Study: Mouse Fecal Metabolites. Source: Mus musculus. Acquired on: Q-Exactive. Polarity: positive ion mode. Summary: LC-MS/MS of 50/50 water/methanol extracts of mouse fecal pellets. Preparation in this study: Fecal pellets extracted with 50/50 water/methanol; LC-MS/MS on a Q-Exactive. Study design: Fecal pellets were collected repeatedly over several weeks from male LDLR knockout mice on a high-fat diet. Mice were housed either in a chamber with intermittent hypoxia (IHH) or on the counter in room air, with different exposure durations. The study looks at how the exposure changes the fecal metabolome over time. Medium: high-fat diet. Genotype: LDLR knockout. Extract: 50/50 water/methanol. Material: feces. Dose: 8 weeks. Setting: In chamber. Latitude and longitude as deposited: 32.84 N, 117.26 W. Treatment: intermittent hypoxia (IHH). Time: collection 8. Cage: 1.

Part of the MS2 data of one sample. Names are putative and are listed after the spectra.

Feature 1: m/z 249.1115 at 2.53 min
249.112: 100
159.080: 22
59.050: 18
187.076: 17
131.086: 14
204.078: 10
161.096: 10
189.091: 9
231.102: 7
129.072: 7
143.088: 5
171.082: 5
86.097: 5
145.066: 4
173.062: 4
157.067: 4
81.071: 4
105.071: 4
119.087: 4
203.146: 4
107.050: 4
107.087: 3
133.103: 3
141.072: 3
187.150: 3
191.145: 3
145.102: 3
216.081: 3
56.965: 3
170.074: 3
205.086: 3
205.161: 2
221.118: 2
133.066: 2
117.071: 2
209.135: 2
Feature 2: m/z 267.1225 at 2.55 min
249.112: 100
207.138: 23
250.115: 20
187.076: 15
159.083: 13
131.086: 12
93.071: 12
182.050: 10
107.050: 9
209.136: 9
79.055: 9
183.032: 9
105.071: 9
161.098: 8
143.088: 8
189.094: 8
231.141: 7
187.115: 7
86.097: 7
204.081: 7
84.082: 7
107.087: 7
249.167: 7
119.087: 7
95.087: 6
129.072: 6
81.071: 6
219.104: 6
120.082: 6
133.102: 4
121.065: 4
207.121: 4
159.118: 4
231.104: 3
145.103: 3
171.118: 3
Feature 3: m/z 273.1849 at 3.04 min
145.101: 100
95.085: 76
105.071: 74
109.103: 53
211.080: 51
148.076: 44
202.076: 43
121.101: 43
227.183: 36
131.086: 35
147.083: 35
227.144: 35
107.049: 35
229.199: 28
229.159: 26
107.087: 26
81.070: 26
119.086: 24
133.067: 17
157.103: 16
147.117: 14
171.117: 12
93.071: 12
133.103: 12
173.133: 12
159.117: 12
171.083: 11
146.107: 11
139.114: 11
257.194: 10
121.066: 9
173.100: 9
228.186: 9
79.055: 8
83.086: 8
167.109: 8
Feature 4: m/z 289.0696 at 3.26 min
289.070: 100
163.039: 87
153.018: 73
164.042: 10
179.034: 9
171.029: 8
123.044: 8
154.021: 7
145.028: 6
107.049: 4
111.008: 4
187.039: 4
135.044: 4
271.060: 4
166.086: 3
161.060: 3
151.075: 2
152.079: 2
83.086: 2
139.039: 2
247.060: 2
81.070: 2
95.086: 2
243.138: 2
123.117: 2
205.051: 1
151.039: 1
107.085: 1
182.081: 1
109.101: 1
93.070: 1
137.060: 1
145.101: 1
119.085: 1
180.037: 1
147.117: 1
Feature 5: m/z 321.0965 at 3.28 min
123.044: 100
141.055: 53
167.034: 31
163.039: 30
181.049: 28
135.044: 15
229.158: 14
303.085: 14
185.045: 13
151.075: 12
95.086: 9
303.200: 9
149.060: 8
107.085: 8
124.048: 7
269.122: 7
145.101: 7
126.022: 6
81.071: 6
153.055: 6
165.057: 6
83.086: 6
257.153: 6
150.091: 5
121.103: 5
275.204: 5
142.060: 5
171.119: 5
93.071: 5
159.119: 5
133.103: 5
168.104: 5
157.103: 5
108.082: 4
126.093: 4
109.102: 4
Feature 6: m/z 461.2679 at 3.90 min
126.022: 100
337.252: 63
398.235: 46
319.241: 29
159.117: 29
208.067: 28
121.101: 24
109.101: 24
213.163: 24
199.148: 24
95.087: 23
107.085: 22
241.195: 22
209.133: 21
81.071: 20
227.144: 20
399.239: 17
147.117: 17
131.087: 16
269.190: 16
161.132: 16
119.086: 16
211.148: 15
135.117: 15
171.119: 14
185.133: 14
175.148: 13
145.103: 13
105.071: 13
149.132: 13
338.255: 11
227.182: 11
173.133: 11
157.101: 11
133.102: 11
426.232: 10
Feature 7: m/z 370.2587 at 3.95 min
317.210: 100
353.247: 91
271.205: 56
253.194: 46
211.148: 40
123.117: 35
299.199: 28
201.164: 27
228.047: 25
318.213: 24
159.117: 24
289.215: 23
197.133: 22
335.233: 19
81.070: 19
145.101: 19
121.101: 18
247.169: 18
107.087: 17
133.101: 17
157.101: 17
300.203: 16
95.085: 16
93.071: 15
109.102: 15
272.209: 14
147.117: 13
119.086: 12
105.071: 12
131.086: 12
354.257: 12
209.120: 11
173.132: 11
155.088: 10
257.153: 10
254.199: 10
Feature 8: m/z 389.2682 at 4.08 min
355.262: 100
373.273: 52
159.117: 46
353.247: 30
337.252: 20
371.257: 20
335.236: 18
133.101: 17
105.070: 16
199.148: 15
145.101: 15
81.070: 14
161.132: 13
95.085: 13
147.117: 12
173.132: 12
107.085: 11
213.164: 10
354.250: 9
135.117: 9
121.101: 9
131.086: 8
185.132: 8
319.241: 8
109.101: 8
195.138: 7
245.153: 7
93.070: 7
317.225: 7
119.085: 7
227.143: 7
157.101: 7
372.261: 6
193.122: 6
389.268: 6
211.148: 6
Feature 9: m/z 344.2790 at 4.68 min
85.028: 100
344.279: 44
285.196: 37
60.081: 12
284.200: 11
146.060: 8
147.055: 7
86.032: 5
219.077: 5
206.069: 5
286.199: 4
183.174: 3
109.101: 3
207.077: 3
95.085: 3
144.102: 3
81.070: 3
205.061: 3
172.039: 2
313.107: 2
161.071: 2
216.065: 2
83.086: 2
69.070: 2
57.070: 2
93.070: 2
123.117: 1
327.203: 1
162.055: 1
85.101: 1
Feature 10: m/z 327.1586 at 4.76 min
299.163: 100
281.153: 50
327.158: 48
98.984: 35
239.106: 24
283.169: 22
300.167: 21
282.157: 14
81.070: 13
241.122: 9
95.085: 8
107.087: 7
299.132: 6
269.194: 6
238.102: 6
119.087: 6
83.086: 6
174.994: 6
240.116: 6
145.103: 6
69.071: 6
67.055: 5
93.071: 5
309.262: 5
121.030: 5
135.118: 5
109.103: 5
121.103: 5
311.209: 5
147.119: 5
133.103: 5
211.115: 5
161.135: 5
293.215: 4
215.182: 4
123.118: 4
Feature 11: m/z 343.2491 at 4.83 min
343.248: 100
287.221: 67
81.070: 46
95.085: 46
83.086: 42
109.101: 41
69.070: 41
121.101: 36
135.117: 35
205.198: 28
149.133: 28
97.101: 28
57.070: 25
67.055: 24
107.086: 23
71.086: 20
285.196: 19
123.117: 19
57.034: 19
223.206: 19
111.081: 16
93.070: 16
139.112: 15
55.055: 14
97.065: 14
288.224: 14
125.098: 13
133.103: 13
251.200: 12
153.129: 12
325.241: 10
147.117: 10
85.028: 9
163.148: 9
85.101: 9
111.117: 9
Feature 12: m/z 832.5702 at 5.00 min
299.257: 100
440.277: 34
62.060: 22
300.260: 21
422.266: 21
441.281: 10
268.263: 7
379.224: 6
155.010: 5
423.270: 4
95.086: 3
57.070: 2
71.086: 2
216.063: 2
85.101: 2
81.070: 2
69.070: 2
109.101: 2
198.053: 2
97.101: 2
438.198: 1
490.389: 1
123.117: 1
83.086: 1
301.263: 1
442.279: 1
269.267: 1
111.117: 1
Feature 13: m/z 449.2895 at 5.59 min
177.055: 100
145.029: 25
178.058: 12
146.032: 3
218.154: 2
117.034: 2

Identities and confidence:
1 (249.1115): Formula only (level 4): ion C14H17O4+; adduct uncertain. Co-elutes with 2, which gives this ion as a fragment: possibly formed in the source.
Peaks:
- m/z 249.112 C14H17O4+ (precursor)
- m/z 231.102 C14H15O3+ (loss of H2O)
- m/z 221.118 C13H17O3+ (loss of CO)
- m/z 205.086 C12H13O3+ (loss of C2H4O)
- m/z 189.091 C12H13O2+ (loss of C2H4O2)
- m/z 187.076 C12H11O2+ (loss of C2H6O2)
- m/z 161.096 C11H13O+ (loss of C3H4O3)
- m/z 159.080 C11H11O+ (loss of C3H6O3)
- m/z 145.102 C11H13+ (loss of C3H4O4)
- m/z 131.086 C10H11+ (loss of C4H6O4)
- m/z 117.071 C9H9+ (loss of C5H8O4)
- m/z 107.087 C8H11+ (loss of C6H6O4)
- m/z 107.050 C7H7O+ (loss of C7H10O3)
- m/z 105.071 C8H9+ (loss of C6H8O4)
- m/z 81.071 C6H9+ (loss of C8H8O4)
- m/z 59.050 C3H7O+ (loss of C11H10O3)
2 (267.1225): Ion formula C14H19O5+; adduct and structure open.
Peaks:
- m/z 249.112 C14H17O4+ (loss of H2O)
- m/z 187.076 C12H11O2+ (loss of C2H8O3)
- m/z 133.102 C10H13+ (loss of C4H6O5)
- m/z 131.086 C10H11+ (loss of C4H8O5)
- m/z 121.065 C8H9O+ (loss of C6H10O4)
- m/z 107.087 C8H11+ (loss of C6H8O5)
- m/z 107.050 C7H7O+ (loss of C7H12O4)
- m/z 105.071 C8H9+ (loss of C6H10O5)
- m/z 95.087 C7H11+ (loss of C7H8O5)
- m/z 93.071 C7H9+ (loss of C7H10O5)
- m/z 81.071 C6H9+ (loss of C8H10O5)
- m/z 79.055 C6H7+ (loss of C8H12O5)
3 (273.1849): Ion formula C18H25O2+; adduct and structure open.
Peaks:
- m/z 229.159 C16H21O+ (loss of C2H4O)
- m/z 227.144 C16H19O+ (loss of C2H6O)
- m/z 173.133 C13H17+ (loss of C5H8O2)
- m/z 171.117 C13H15+ (loss of C5H10O2)
- m/z 159.117 C12H15+ (loss of C6H10O2)
- m/z 147.117 C11H15+ (loss of C7H10O2)
- m/z 145.101 C11H13+ (loss of C7H12O2)
- m/z 131.086 C10H11+ (loss of C8H14O2)
- m/z 121.101 C9H13+ (loss of C9H12O2)
- m/z 119.086 C9H11+ (loss of C9H14O2)
- m/z 107.087 C8H11+ (loss of C10H14O2)
- m/z 107.049 C7H7O+ (loss of C11H18O)
- m/z 105.071 C8H9+ (loss of C10H16O2)
- m/z 95.085 C7H11+ (loss of C11H14O2)
- m/z 93.071 C7H9+ (loss of C11H16O2)
- m/z 83.086 C6H11+ (loss of C12H14O2)
- m/z 81.070 C6H9+ (loss of C12H16O2)
- m/z 79.055 C6H7+ (loss of C12H18O2)
4 (289.0696): Putatively Eriodictyol (C15H12O6, [M+H]+): O=C1CC(c2ccc(O)c(O)c2)Oc2cc(O)cc(O)c21 The spectrum does not separate it from 3-(3,4-Dihydroxyphenyl)-1-(2,4,6-trihydroxyphenyl)prop-2-en-1-one (O=C(C=Cc1ccc(O)c(O)c1)c1c(O)cc(O)cc1O).
Peaks:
- m/z 289.070 C15H13O6+ (precursor)
- m/z 271.060 C15H11O5+ (loss of H2O)
- m/z 247.060 C13H11O5+ (loss of C2H2O)
- m/z 205.051 C11H9O4+ (loss of C4H4O2)
- m/z 187.039 C11H7O3+ (loss of C4H6O3)
- m/z 179.034 C9H7O4+ (loss of C6H6O2)
- m/z 171.029 C7H7O5+ (loss of C8H6O)
- m/z 163.039 C9H7O3+ (loss of C6H6O3)
- m/z 161.060 C10H9O2+ (loss of C5H4O4)
- m/z 153.018 C7H5O4+ (loss of C8H8O2)
- m/z 151.039 C8H7O3+ (loss of C7H6O3)
- m/z 145.028 C9H5O2+ (loss of C6H8O4)
- m/z 139.039 C7H7O3+ (loss of C8H6O3)
- m/z 137.060 C8H9O2+ (loss of C7H4O4)
- m/z 135.044 C8H7O2+ (loss of C7H6O4)
- m/z 123.044 C7H7O2+ (loss of C8H6O4)
- m/z 111.008 C5H3O3+ (loss of C10H10O3)
- m/z 107.049 C7H7O+ (loss of C8H6O5)
5 (321.0965): C16H17O7+; most likely C16H16O7 as [M+H]+. No structure assigned.
Possible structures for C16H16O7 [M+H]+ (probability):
- COc1cc(O)c(C(=O)C(O)Cc2ccc(O)c(O)c2)c(O)c1 (in silico), p=0.12
- other, p=0.88
Peaks:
- m/z 303.085 C16H15O6+ (loss of H2O)
- m/z 185.045 C8H9O5+ (loss of C8H8O2)
- m/z 181.049 C9H9O4+ (loss of C7H8O3)
- m/z 167.034 C8H7O4+ (loss of C8H10O3)
- m/z 163.039 C9H7O3+ (loss of C7H10O4)
- m/z 153.055 C8H9O3+ (loss of C8H8O4)
- m/z 151.075 C9H11O2+ (loss of C7H6O5)
- m/z 149.060 C9H9O2+ (loss of C7H8O5)
- m/z 145.101 C11H13+ (loss of C5H4O7)
- m/z 141.055 C7H9O3+ (loss of C9H8O4)
- m/z 135.044 C8H7O2+ (loss of C8H10O5)
- m/z 123.044 C7H7O2+ (loss of C9H10O5)
- m/z 109.102 C8H13+
- m/z 107.085 C8H11+
- m/z 95.086 C7H11+
- m/z 93.071 C7H9+
- m/z 83.086 C6H11+
- m/z 81.071 C6H9+
6 (461.2679): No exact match. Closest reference: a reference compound, CC(CCC(=O)NCCS(=O)(=O)O)C1CCC2C3CCC4CC(=O)CCC4(C)C3CC(O)C12C ([M+NH4]+ 515.3149), shifted by -54.0470 (-C4H6). So [M+NH4]+ of C22H37NO6S. The formula is firmer than the structure.
Peaks:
- m/z 337.252 C16H37N2O3S+ (loss of C6H4O3)
- m/z 319.241 C16H35N2O2S+ (loss of C6H6O4)
- m/z 241.195 C18H25+
- m/z 227.182 C14H27S+
- m/z 227.144 C16H19O+
- m/z 213.163 C16H21+
- m/z 211.148 C16H19+
- m/z 199.148 C15H19+
- m/z 185.133 C14H17+
- m/z 173.133 C13H17+
- m/z 171.119 C10H19S+
- m/z 161.132 C12H17+
- m/z 159.117 C12H15+
- m/z 157.101 C12H13+
- m/z 147.117 C11H15+
- m/z 145.103 C8H17S+
- m/z 135.117 C10H15+
- m/z 133.102 C10H13+
- m/z 126.022 C2H8NO3S+
- m/z 121.101 C9H13+
- m/z 119.086 C9H11+
- m/z 109.101 C8H13+
- m/z 107.085 C8H11+
- m/z 105.071 C8H9+
- m/z 95.087 C7H11+
- m/z 81.071 C6H9+
7 (370.2587): C20H36NO5+; most likely C20H32O5 as [M+NH4]+. No structure assigned.
Peaks:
- m/z 317.210 C20H29O3+ (loss of 2 H2O + NH3)
- m/z 299.199 C20H27O2+ (loss of H9NO3)
- m/z 289.215 C19H29O2+ (loss of CH7NO3)
- m/z 271.205 C19H27O+ (loss of CH9NO4)
- m/z 257.153 C17H21O2+ (loss of C3H15NO3)
- m/z 253.194 C19H25+ (loss of CH11NO5)
- m/z 201.164 C15H21+ (loss of C5H15NO5)
- m/z 197.133 C15H17+ (loss of C5H19NO5)
- m/z 173.132 C13H17+ (loss of C7H19NO5)
- m/z 159.117 C12H15+
- m/z 157.101 C12H13+
- m/z 147.117 C11H15+
- m/z 145.101 C11H13+
- m/z 133.101 C10H13+
- m/z 131.086 C10H11+
- m/z 123.117 C9H15+
- m/z 121.101 C9H13+
- m/z 119.086 C9H11+
- m/z 109.102 C8H13+
- m/z 107.087 C8H11+
- m/z 105.071 C8H9+
- m/z 95.085 C7H11+
- m/z 93.071 C7H9+
- m/z 81.070 C6H9+
8 (389.2682): Level 3: related to the [M+H-H2O]+ ion of 3a,4b,7a-trihydroxy-5b-cholanoic acid, CC(CCC(=O)O)C1CCC2C3C(O)CC4C(O)C(O)CCC4(C)C3CCC12C, with -H2 (-2.0157 Da). Ion formula C24H37O4+. The formula is firmer than the structure.
Peaks:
- m/z 389.268 C24H37O4+ (precursor)
- m/z 371.257 C24H35O3+ (loss of H2O)
- m/z 353.247 C24H33O2+ (loss of 2 H2O)
- m/z 335.236 C24H31O+ (loss of 3 H2O)
- m/z 317.225 C24H29+ (loss of H8O4)
- m/z 245.153 C16H21O2+ (loss of C8H16O2)
- m/z 227.143 C16H19O+ (loss of C8H18O3)
- m/z 213.164 C16H21+ (loss of C8H16O4)
- m/z 211.148 C16H19+ (loss of C8H18O4)
- m/z 199.148 C15H19+ (loss of C9H18O4)
- m/z 195.138 C12H19O2+ (loss of C12H18O2)
- m/z 193.122 C12H17O2+ (loss of C12H20O2)
- m/z 185.132 C14H17+
- m/z 173.132 C13H17+
- m/z 161.132 C12H17+
- m/z 159.117 C12H15+
- m/z 157.101 C12H13+
- m/z 147.117 C11H15+
- m/z 145.101 C11H13+
- m/z 135.117 C10H15+
- m/z 133.101 C10H13+
- m/z 131.086 C10H11+
- m/z 121.101 C9H13+
- m/z 119.085 C9H11+
- m/z 109.101 C8H13+
- m/z 107.085 C8H11+
- m/z 105.070 C8H9+
- m/z 95.085 C7H11+
- m/z 93.070 C7H9+
9 (344.2790): Tentative: CAR 12:0 (C19H37NO4, [M+H]+). The spectrum gives chain length, not branching or attachment site.
Peaks:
- m/z 344.279 C19H38NO4+ (precursor)
- m/z 183.174 C12H23O+ (loss of C7H15NO3)
- m/z 144.102 C7H14NO2+
- m/z 109.101 C8H13+
- m/z 95.085 C7H11+
- m/z 85.101 C6H13+
- m/z 85.028 C4H5O2+
- m/z 60.081 C3H10N+
10 (327.1586): Ion formula C20H23O4+; adduct and structure open.
Peaks:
- m/z 327.158 C20H23O4+ (precursor)
- m/z 299.163 C19H23O3+ (loss of CO)
- m/z 283.169 C19H23O2+ (loss of CO2)
- m/z 281.153 C19H21O2+ (loss of CH2O2)
- m/z 241.122 C16H17O2+ (loss of C4H6O2)
- m/z 239.106 C16H15O2+ (loss of C4H8O2)
- m/z 123.118 C9H15+
- m/z 107.087 C8H11+
- m/z 95.085 C7H11+
- m/z 93.071 C7H9+
- m/z 83.086 C6H11+
- m/z 81.070 C6H9+
- m/z 69.071 C5H9+
- m/z 67.055 C5H7+
11 (343.2491): Ion formula C19H35O5+; adduct and structure open.
Peaks:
- m/z 343.248 C19H35O5+ (precursor)
- m/z 287.221 C16H31O4+ (loss of C3H4O)
- m/z 251.200 C16H27O2+ (loss of C3H8O3)
- m/z 223.206 C15H27O+ (loss of C4H8O4)
- m/z 163.148 C12H19+ (loss of C7H16O5)
- m/z 149.133 C11H17+ (loss of C8H18O5)
- m/z 147.117 C11H15+ (loss of C8H20O5)
- m/z 139.112 C9H15O+
- m/z 135.117 C10H15+
- m/z 123.117 C9H15+
- m/z 121.101 C9H13+
- m/z 111.117 C8H15+
- m/z 111.081 C7H11O+
- m/z 109.101 C8H13+
- m/z 107.086 C8H11+
- m/z 97.101 C7H13+
- m/z 97.065 C6H9O+
- m/z 95.085 C7H11+
- m/z 93.070 C7H9+
- m/z 85.101 C6H13+
- m/z 85.028 C4H5O2+
- m/z 83.086 C6H11+
- m/z 81.070 C6H9+
- m/z 71.086 C5H11+
- m/z 69.070 C5H9+
- m/z 67.055 C5H7+
- m/z 57.070 C4H9+
- m/z 57.034 C3H5O+
- m/z 55.055 C4H7+
12 (832.5702): Unknown.
13 (449.2895): C26H41O6+; most likely C26H40O6 as [M+H]+. No structure assigned.
Possible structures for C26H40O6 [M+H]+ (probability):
- 16-feruloyloxypalmitic acid, COc1cc(C=CC(=O)OCCCCCCCCCCCCCCCC(=O)O)ccc1O, p=0.48
- COC(=O)CCCCCCCCCCCCCCOC(=O)C=Cc1ccc(O)c(OC)c1 (in silico), p=0.03
- other, p=0.49
Peaks:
- m/z 177.055 C10H9O3+
- m/z 145.029 C9H5O2+
